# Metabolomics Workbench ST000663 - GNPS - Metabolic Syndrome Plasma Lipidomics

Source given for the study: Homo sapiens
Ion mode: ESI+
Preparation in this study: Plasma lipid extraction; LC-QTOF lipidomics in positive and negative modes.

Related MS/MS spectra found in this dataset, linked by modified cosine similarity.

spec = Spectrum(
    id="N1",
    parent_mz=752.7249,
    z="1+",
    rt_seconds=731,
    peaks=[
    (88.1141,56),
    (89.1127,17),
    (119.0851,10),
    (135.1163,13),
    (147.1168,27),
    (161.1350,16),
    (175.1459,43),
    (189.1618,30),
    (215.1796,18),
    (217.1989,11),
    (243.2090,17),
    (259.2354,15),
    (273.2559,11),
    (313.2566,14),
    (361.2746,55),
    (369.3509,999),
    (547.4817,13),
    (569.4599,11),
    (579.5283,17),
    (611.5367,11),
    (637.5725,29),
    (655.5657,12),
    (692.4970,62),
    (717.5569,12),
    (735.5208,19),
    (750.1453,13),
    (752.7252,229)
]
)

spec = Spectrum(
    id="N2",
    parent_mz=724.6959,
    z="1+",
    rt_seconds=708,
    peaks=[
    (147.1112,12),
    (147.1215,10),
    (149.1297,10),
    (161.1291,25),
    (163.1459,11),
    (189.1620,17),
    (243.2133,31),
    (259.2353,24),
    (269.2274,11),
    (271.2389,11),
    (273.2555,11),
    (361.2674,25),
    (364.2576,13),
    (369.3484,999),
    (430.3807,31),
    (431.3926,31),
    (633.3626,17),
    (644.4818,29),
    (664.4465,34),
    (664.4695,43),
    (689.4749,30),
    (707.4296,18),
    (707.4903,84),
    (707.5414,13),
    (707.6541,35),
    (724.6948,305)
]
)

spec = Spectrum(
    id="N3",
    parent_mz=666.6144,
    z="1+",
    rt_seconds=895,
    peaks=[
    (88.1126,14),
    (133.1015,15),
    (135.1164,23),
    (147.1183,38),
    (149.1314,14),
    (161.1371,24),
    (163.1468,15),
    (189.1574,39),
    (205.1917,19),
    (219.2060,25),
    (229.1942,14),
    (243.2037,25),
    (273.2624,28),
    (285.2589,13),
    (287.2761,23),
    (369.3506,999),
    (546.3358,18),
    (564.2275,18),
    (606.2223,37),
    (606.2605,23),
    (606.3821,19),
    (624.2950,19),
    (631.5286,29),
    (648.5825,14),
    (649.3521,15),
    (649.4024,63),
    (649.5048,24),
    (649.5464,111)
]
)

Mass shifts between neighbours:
N1 = N2 +C2H4 (28.0290)
N1 = N3 +C6H14 (86.1105)

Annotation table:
N1: cholesteryl ester; CE 24:1; C51H90O2; [M+NH4]+.
N2: Lipid: CE 22:1 (C49H86O2, [M+NH4]+).
N3: Fragments are those of a cholesteryl ester. Mass fits CE 18:2, C45H76O2, as [M+NH4]+.
